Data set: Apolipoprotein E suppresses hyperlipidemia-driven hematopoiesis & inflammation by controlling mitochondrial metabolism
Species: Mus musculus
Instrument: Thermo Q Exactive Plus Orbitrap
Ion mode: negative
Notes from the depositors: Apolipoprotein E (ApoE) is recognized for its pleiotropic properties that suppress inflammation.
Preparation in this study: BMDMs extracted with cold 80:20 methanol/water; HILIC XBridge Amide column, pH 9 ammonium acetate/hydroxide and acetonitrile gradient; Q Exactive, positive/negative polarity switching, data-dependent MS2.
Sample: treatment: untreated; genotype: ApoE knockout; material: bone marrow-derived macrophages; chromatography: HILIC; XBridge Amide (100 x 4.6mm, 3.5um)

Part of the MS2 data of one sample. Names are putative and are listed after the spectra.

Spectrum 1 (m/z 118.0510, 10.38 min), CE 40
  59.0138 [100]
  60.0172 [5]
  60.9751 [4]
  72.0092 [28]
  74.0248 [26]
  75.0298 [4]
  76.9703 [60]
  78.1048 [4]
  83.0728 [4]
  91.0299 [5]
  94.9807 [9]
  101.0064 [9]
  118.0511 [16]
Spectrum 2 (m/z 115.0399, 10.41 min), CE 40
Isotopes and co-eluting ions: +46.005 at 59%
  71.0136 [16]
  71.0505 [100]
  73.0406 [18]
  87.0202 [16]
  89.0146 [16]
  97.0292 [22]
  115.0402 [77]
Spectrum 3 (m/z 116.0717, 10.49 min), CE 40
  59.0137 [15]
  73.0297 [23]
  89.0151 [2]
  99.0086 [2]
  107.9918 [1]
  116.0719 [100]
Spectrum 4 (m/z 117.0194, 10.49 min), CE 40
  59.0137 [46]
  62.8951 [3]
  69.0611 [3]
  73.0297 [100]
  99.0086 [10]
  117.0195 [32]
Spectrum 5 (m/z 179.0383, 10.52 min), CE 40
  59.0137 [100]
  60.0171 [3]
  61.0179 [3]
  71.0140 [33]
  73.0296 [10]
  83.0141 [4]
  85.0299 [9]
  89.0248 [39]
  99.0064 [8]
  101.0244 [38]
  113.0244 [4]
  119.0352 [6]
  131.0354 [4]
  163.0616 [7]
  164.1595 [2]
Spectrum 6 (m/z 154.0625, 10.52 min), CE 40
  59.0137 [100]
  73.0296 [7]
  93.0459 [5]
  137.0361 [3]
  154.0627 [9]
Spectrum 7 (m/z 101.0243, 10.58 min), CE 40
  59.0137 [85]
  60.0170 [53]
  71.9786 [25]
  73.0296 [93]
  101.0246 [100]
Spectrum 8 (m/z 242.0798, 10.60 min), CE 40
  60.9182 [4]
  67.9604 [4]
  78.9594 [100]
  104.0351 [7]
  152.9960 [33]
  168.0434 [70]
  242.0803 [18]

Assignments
1 (118.0510): Likely formula C4H9NO3 ([M-H]-, ion C4H8NO3-).
Peak formulas, by exact mass: 118.0511 C4H8NO3- precursor; 74.0248 C2H4NO2- (C2H4O lost); 72.0092 C2H2NO2- (C2H6O lost); 59.0138 C2H3O2- (C2H5NO lost)
Possible structures for C4H9NO3 [M-H]- (probability): .gamma.-Amino-.beta.-hydroxybutyric acid, NCC(O)CC(=O)O 38%; threonine, CC(O)C(N)C(=O)O 11%; N-ethoxy-N-hydroxyacetamide, CCON(O)C(C)=O 5%; N-hydroxy-N-(2-hydroxyethyl)acetamide, CC(=O)N(O)CCO 3%; not listed 43%
2 (115.0399): Likely formula C5H8O3 ([M-H]-, ion C5H7O3-).
Peak formulas, by exact mass: 115.0402 C5H7O3- precursor; 97.0292 C5H5O2- (H2O lost); 71.0505 C4H7O- (CO2 lost); 71.0136 C3H3O2- (C2H4O lost)
Possible structures for C5H8O3 [M-H]- (probability): 5-oxopentanoate, O=CCCCC(=O)O 12%; 4-hydroxypent-3-enoic acid, CC(O)=CCC(=O)O 5%; not listed 83%
3 (116.0717): Ion formula C5H10NO2-; adduct and structure open.
Peak formulas, by exact mass: 116.0719 C5H10NO2- precursor; 73.0297 C3H5O2- (C2H5N lost); 59.0137 C2H3O2- (C3H7N lost)
4 (117.0194): Likely formula C4H6O4 ([M-H]-, ion C4H5O4-).
Peak formulas, by exact mass: 117.0195 C4H5O4- precursor; 99.0086 C4H3O3- (H2O lost); 73.0297 C3H5O2- (CO2 lost); 59.0137 C2H3O2- (C2H2O2 lost)
Possible structures for C4H6O4 [M-H]- (probability): Succinic acid, O=C(O)CCC(=O)O 38%; not listed 62%
5 (179.0383): Likely formula C6H12O4S ([M-H]-, ion C6H11O4S-). Class: Organooxygen compounds.
Peak formulas, by exact mass: 119.0352 C4H7O4- (C2H4S lost); 113.0244 C5H5O3- (CH6OS lost); 101.0244 C4H5O3- (C2H6OS lost); 89.0248 C3H5O3- (C3H6OS lost); 85.0299 C4H5O2- (C2H6O2S lost); 83.0141 C4H3O2- (C2H8O2S lost); 73.0296 C3H5O2-; 71.0140 C3H3O2-; 59.0137 C2H3O2-
Possible structures for C6H12O4S [M-H]- (probability): S5-methyl-5-thio-ribose, CSCC1OC(O)C(O)C1O 22%; 2-(hydroxymethyl)-5-methylsulfanyloxolane-3,4-diol, CSC1OC(CO)C(O)C1O 12%; 2-(hydroxymethyl)-5-sulfanyloxane-3,4-diol, OCC1OCC(S)C(O)C1O 3%; 2-(sulfanylmethyl)oxane-3,4,5-triol, OC1COC(CS)C(O)C1O (in silico) 3%; not listed 60%
6 (154.0625): Best structure, with high confidence: histidine, NC(Cc1c[nH]cn1)C(=O)O (C6H9N3O2, [M-H]-). Class: Carboxylic acids and derivatives.
Peak formulas, by exact mass: 154.0627 C6H8N3O2- precursor; 93.0459 C5H5N2- (CH3NO2 lost); 73.0296 C3H5O2- (C3H3N3 lost); 59.0137 C2H3O2- acetate or sugar cross-ring ion
Possible structures for C6H9N3O2 [M-H]- (probability): histidine, NC(Cc1c[nH]cn1)C(=O)O 95%; not listed 5%
7 (101.0243): Ion formula C4H5O3-; adduct and structure open.
Peak formulas, by exact mass: 101.0246 C4H5O3- precursor; 73.0296 C3H5O2- (CO lost); 59.0137 C2H3O2- (C2H2O lost)
8 (242.0798): Ion formula C7H17NO6P-; adduct and structure open.
Peak formulas, by exact mass: 242.0803 C7H17NO6P- precursor; 168.0434 C4H11NO4P- (C3H6O2 lost); 152.9960 C3H6O5P- (C4H11NO lost); 104.0351 C3H6NO3-; 78.9594 O3P-
